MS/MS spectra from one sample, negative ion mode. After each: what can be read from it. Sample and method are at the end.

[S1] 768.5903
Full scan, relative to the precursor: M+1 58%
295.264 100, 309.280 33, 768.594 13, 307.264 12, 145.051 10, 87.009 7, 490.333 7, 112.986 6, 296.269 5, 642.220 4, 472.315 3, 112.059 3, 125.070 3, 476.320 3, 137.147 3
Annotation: Peaks explained: 309.280 C20H37O2-, 307.264 C20H35O2-, 295.264 C19H35O2-. Likely formula C44H84NO7P ([M-H]-, ion C44H83NO7P-). Class: Glycerophospholipids. RT = 17.1 min Energy setting: 30.

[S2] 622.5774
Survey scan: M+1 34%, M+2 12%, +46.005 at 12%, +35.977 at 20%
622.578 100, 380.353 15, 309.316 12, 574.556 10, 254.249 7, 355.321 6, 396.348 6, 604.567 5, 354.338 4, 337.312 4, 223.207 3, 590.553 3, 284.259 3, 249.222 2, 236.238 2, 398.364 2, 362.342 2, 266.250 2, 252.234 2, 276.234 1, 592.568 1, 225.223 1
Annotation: Main product ions: 574.556 C38H72NO2-, 380.353 C24H46NO2-, 309.316 C21H41O-. The ion is C39H76NO4-. RT = 17.1 min Energy setting: 30.

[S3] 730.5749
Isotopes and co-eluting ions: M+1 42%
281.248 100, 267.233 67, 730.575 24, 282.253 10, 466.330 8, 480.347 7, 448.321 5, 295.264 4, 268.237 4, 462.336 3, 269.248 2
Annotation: Fragments: 466.330 C23H49NO6P-, 448.321 C23H47NO5P-, 295.264 C19H35O2-, 281.248 C18H33O2-, 267.233 C17H31O2-. The ion is C41H81NO7P-. Class: Glycerophospholipids. RT = 17.1 min Energy setting: 30.

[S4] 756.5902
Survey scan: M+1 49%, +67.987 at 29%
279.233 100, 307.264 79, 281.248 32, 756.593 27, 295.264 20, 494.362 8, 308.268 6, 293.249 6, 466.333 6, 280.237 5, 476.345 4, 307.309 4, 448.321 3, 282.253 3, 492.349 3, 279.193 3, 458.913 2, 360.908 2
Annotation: Fragment formulas: 494.362 C25H53NO6P-, 307.264 C20H35O2-, 295.264 C19H35O2-, 293.249 C19H33O2-, 281.248 C18H33O2-, 279.233 C18H31O2-. Likely formula C43H84NO7P ([M-H]-, ion C43H83NO7P-). Class: Glycerophospholipids. RT = 17.1 min Energy setting: 30.

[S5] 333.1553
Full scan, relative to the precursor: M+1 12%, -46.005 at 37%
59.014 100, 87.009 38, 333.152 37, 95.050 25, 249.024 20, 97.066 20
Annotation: Assigned ions: 97.066 C6H9O-, 95.050 C6H7O-, 87.009 C3H3O3-, 59.014 C2H3O2-. Ion formula probably C15H25O8-. RT = 17.1 min Energy setting: 30.

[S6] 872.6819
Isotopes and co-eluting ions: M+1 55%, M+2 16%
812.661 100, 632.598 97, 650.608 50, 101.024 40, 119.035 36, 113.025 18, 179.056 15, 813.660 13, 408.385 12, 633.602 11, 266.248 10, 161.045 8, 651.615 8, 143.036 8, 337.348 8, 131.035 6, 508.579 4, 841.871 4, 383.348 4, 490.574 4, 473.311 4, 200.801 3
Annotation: Main product ions: 812.661 C47H90NO9-, 650.608 C41H80NO4-, 632.598 C41H78NO3-, 101.024 C4H5O3-. Likely formula C47H91NO9 ([M+CH3COO]-, ion C49H94NO11-). Class: Sphingolipids. RT = 17.1 min Energy setting: 30.

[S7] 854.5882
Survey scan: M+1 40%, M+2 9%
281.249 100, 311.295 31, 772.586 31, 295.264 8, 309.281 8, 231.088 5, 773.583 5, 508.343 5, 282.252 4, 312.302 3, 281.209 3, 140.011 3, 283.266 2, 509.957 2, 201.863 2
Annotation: Not annotated. RT = 17.1 min Energy setting: 30.

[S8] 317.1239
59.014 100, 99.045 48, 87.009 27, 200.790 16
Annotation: The ion is C14H21O8-. RT = 17.1 min Energy setting: 30.

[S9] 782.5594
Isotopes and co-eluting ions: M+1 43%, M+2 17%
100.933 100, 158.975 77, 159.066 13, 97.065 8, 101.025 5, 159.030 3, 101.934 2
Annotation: No confident match or formula. RT = 17.2 min Energy setting: 30.

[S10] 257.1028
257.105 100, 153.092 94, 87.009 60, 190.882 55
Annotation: Peaks explained: 153.092 C9H13O2-, 87.009 C3H3O3-. The ion is C12H17O6-. RT = 17.2 min Energy setting: 30.

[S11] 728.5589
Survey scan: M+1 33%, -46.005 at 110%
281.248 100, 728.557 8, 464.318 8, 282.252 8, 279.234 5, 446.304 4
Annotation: The ion is C41H79NO7P-. Class: Glycerophospholipids. RT = 17.2 min Energy setting: 30.

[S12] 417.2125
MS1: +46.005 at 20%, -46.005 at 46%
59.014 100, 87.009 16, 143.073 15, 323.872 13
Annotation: Peaks explained: 87.009 C3H3O3-, 59.014 C2H3O2-. The ion is C20H33O9-. RT = 17.2 min Energy setting: 30.

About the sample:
Species: Caenorhabditis elegans
Mass spectrometer: Thermo Orbitrap ID-X Tribrid
Genotype: wild type
Material: whole worms (day 1 adults)
Time: day 1 adult
Method: negative mode lipidomics, C18
Medium: NGM plates with OP50, 51 mM NaCl
This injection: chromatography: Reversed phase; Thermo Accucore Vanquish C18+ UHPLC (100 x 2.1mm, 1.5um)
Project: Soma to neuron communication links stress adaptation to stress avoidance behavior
